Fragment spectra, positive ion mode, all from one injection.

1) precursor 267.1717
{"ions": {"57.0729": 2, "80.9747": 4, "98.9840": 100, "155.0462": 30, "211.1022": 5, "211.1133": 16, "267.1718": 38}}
Main product ions: 155.0462 C4H12O4P+, 98.9840 H4O4P+. C12H27O4P, seen as [M+H]+; assigned to Tributyl phosphate, CCCCOP(=O)(OCCCC)OCCCC. Likely class: Organic phosphoric acids and derivatives. It comes off at 1.2 min.
Candidates for C12H27O4P [M+H]+, with the chance of each: Tributyl phosphate, CCCCOP(=O)(OCCCC)OCCCC: 92%; other: 8%

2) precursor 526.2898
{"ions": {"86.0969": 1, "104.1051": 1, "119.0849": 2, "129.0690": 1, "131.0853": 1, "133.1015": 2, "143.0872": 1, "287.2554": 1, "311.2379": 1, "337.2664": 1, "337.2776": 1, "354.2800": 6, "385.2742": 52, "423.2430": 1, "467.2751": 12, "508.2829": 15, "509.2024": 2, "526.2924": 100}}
Main product ions: 508.2829 C27H43NO6P+, 385.2742 C25H37O3+. LPE 22:6, C27H44NO7P, [M+H]+; lysophosphatidylethanolamine by its class-specific fragments. Double-bond position and branching are not determined. It comes off at 1.3 min.

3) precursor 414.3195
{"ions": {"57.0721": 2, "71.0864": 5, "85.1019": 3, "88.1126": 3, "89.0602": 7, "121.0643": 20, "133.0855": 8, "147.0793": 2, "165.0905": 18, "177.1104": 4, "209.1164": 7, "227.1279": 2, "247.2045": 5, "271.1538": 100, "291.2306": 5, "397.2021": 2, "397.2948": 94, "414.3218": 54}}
Composition C23H44NO5+; not identified further. It comes off at 1.5 min.

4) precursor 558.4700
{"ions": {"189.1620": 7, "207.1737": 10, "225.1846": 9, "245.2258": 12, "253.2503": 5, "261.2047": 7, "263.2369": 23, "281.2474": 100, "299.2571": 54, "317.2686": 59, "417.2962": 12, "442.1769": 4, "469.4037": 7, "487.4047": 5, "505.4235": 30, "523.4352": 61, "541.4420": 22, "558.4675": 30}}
Ion formula probably C32H64NO6+. It comes off at 1.9 min.

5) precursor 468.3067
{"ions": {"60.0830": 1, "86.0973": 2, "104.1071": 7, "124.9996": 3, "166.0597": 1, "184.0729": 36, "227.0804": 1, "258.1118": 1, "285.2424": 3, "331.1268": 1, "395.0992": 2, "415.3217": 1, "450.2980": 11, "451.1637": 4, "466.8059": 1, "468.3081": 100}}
LPC 14:0, C22H46NO7P, [M+H]+; lysophosphatidylcholine by its class-specific fragments. Branching and the place of the chain on the backbone are not determined. It comes off at 1.0 min.

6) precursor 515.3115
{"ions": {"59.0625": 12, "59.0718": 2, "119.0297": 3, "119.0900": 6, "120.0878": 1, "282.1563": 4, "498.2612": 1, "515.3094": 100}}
No annotation. It comes off at 1.1 min.

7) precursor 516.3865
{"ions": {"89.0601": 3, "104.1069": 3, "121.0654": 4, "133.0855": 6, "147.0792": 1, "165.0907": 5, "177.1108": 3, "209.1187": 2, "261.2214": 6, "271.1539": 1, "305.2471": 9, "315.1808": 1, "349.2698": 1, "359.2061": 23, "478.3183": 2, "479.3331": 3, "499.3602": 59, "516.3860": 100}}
Main product ions: 499.3602 C28H51O7+, 359.2061 C18H31O7+, 261.2214 C18H29O+, 165.0907 C10H13O2+. Ion C28H54NO7+, likely [M+NH4]+ of C28H50O7; structure open. Likely class: Benzene and substituted derivatives. It comes off at 1.7 min.
Candidates for C28H50O7 [M+NH4]+, with the chance of each: CCCCCCCCCCc1ccc(OCCOCCOCCOCCOCCOCCO)cc1: 8%; CCCCCCCC(C)(C)c1ccc(OCCOCCOCCOCCOCCOCCO)cc1 (in silico): 3%; other: 89%

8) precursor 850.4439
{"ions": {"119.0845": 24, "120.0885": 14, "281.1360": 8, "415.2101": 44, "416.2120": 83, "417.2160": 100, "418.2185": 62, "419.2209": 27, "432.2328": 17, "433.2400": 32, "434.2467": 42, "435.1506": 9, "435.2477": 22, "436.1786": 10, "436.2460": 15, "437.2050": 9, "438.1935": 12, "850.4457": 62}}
Unknown. It comes off at 0.7 min.

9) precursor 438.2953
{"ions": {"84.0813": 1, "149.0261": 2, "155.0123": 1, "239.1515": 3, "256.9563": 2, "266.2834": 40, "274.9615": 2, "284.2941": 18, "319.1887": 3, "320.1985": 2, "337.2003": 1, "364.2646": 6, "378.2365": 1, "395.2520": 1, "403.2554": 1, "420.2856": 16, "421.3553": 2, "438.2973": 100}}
Assigned ions: 420.2856 C21H43NO5P+, 284.2941 C18H38NO+, 266.2834 C18H36N+. [M+H]+ of C21H44NO6P. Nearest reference: LPE O-16:1; the fit is partial. The chain is known only by its carbons and double bonds. Class: ether lysophosphatidylethanolamine. It comes off at 2.0 min.

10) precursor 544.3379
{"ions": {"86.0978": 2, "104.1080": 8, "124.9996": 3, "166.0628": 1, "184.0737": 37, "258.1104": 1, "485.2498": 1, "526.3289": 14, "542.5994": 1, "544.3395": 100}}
Fragment formulas: 526.3289 C28H49NO6P+, 184.0737 C5H15NO4P+. LPC 20:4, C28H50NO7P, [M+H]+; lysophosphatidylcholine by its class-specific fragments. Double-bond position and branching are not determined. It comes off at 1.3 min.

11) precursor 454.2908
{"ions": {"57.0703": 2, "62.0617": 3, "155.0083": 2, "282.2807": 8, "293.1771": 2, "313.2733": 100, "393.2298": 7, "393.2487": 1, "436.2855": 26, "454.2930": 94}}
Assigned ions: 313.2733 C19H37O3+, 282.2807 C18H36NO+. Level 3: LPE 16:0 | C21H44NO7P | [M+H]+. Branching and the place of the chain on the backbone are not determined. It comes off at 1.7 min.

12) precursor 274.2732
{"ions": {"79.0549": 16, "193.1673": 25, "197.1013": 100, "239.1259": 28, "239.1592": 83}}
No confident match or formula. It comes off at 2.3 min.

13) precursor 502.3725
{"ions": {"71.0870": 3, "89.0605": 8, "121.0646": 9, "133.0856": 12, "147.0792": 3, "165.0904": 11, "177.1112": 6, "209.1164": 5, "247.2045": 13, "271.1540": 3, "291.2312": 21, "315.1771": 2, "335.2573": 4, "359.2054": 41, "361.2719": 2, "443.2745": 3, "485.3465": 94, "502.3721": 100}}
Fragments: 485.3465 C27H49O7+, 359.2054 C18H31O7+, 247.2045 C17H27O+, 209.1164 C12H17O3+, 165.0904 C10H13O2+, 121.0646 C8H9O+. Ion C27H52NO7+, likely [M+NH4]+ of C27H48O7; structure open. Likely class: Benzene and substituted derivatives. It comes off at 1.5 min.
Candidates for C27H48O7 [M+NH4]+, with the chance of each: CCCCCCC(C)(C)c1ccc(OCCOCCOCCOCCOCCOCCO)cc1: 13%; CCCCCCCCCc1ccc(OCCOCCOCCOCCOCCOCCO)cc1: 12%; other: 75%

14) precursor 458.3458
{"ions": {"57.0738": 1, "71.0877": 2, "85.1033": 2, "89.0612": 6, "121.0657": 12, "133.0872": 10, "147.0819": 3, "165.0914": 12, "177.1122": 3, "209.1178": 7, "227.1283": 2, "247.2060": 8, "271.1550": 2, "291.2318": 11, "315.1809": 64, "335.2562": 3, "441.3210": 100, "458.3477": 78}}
Ion C25H48NO6+, likely [M+NH4]+ of C25H44O6; structure open. Likely class: Benzene and substituted derivatives. It comes off at 1.6 min.
Candidates for C25H44O6 [M+NH4]+, with the chance of each: CCCCCCC(C)(C)c1ccc(OCCOCCOCCOCCOCCO)cc1: 50%; CCCCCCCCCc1ccc(OCCOCCOCCOCCOCCO)cc1: 6%; CCC(C)CCC(CC)c1ccc(OCCOCCOCCOCCOCCO)cc1: 4%; CCCCCC(C)(CC)c1ccc(OCCOCCOCCOCCOCCO)cc1: 4%; other: 36%

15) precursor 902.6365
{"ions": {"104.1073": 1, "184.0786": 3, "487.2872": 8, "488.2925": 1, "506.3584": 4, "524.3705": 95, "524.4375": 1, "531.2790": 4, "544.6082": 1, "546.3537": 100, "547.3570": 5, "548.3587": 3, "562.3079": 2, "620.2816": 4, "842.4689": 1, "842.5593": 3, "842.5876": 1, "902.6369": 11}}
Unknown. It comes off at 2.4 min.

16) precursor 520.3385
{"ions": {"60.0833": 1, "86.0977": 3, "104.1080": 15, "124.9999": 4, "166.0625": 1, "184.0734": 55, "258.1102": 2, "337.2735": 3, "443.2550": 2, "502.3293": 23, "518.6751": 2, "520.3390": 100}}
Fragments: 502.3293 C26H49NO6P+, 184.0734 C5H15NO4P+, 124.9999 C2H6O4P+, 104.1080 C5H14NO+. Level 3: LPC 18:2 | C26H50NO7P | [M+H]+. Double-bond position and branching are not determined. It comes off at 1.3 min.

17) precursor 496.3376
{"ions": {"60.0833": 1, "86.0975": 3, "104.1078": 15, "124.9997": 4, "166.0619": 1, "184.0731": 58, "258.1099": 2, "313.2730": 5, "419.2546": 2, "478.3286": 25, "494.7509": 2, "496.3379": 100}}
Lipid: LPC 16:0 (C24H50NO7P, [M+H]+). It comes off at 1.7 min.

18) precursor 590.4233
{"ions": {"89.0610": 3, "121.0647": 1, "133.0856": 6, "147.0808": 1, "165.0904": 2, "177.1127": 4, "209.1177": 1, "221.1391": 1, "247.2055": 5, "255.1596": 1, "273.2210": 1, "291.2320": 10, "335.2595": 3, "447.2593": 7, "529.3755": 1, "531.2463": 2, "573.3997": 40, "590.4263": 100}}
Ion C31H60NO9+, likely [M+NH4]+ of C31H56O9; structure open. Likely class: Phenol ethers. It comes off at 1.3 min.
Candidates for C31H56O9 [M+NH4]+, with the chance of each: CCCCCCCCCc1ccc(OCCOCCOCCOCCOCCOCCOCCOCCO)cc1: 43%; CCCCCCC(C)(C)c1ccc(OCCOCCOCCOCCOCCOCCOCCOCCO)cc1: 11%; CCCCC(CCCC)c1ccc(OCCOCCOCCOCCOCCOCCOCCOCCO)cc1: 4%; CCC(C)CCC(CC)c1ccc(OCCOCCOCCOCCOCCOCCOCCOCCO)cc1: 4%; other: 38%

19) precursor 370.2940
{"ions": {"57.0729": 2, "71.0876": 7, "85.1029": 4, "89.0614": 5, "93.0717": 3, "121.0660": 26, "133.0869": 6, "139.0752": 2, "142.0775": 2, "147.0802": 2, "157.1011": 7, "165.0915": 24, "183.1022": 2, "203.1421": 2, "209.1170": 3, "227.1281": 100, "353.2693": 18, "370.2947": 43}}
Peaks explained: 353.2693 C21H37O4+, 227.1281 C12H19O4+, 165.0915 C10H13O2+, 157.1011 C12H13+. Ion C21H40NO4+, likely [M+NH4]+ of C21H36O4; structure open. It comes off at 1.6 min.
Candidates for C21H36O4 [M+NH4]+, with the chance of each: CCCCCCC(C)(C)c1ccc(OCCOCCOCCO)cc1: 38%; other: 62%

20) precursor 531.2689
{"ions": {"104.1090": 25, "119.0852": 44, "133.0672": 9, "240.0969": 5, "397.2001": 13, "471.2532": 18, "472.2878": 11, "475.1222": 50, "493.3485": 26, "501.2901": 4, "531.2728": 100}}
No annotation. It comes off at 2.0 min.

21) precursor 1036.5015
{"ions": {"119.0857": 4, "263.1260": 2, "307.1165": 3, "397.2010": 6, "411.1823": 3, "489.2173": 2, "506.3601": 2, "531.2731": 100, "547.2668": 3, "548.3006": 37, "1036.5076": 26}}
No annotation. It comes off at 2.2 min.

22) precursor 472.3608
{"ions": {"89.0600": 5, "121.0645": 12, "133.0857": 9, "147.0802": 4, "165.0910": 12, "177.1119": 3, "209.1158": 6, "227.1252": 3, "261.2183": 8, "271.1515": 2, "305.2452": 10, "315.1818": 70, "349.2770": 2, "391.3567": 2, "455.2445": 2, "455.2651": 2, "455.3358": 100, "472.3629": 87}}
Assigned ions: 455.3358 C26H47O6+, 315.1818 C16H27O6+, 165.0910 C10H13O2+, 121.0645 C8H9O+. Ion C26H50NO6+, likely [M+NH4]+ of C26H46O6; structure open. It comes off at 1.8 min.

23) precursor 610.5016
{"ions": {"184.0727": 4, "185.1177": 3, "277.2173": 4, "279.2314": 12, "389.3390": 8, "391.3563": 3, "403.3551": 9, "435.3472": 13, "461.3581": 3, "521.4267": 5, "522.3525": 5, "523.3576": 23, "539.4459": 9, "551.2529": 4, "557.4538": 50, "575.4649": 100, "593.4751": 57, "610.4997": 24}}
Ion C36H68NO6+, likely [M+NH4]+ of C36H64O6; structure open. It comes off at 1.8 min.

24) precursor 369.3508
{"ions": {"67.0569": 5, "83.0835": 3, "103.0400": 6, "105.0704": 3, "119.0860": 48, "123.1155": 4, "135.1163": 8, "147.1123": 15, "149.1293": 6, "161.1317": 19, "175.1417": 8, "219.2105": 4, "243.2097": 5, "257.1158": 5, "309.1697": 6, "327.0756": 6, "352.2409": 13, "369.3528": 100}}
Composition C27H45+; not identified further. It comes off at 3.0 min.

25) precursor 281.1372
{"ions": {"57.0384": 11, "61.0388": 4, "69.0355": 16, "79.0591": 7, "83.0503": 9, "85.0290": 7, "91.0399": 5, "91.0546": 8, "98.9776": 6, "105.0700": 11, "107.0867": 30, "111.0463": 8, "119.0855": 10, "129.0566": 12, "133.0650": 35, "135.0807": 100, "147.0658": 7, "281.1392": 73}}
Composition C15H21O5+; not identified further. It comes off at 0.7 min.

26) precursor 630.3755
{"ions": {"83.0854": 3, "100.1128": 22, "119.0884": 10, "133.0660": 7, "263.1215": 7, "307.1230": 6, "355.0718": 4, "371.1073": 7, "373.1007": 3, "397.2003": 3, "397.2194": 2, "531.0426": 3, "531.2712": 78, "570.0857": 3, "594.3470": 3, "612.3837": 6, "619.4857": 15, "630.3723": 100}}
Not annotated. It comes off at 2.9 min.

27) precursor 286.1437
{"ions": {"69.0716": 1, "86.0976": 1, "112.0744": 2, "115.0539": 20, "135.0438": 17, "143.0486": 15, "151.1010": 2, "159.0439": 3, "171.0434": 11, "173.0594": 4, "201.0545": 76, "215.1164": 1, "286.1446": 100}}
The precursor loses C5H11N (piperidine) to 201.0545. [M+H]+, C17H19NO3, C1CCCCN1C(=O)C=CC=Cc1ccc2c(c1)OCO2, Piperine [level 2]. It comes off at 0.6 min.

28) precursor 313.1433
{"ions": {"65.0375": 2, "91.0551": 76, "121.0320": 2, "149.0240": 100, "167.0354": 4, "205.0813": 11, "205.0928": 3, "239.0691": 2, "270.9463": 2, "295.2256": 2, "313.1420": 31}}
Benzyl butyl phthalate, CCCCOC(=O)c1ccccc1C(=O)OCc1ccccc1 or a close isomer (C19H20O4, [M+H]+). Likely class: Benzene and substituted derivatives. It comes off at 0.1 min.
Candidates for C19H20O4 [M+H]+, with the chance of each: Benzyl butyl phthalate, CCCCOC(=O)c1ccccc1C(=O)OCc1ccccc1: 42%; other: 58%

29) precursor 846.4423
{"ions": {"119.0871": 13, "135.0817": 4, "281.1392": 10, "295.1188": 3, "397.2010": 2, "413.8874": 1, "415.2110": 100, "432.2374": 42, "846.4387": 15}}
Unknown. It comes off at 0.6 min.

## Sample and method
Organism: Homo sapiens
Study design: Plasma lipidomics of patients with metabolic syndrome across several clinic visits, compared with control subjects. Pooled plasma, experiment pools and lipid standards serve as quality controls.
Material: plasma
Clinical group: control
Dataset: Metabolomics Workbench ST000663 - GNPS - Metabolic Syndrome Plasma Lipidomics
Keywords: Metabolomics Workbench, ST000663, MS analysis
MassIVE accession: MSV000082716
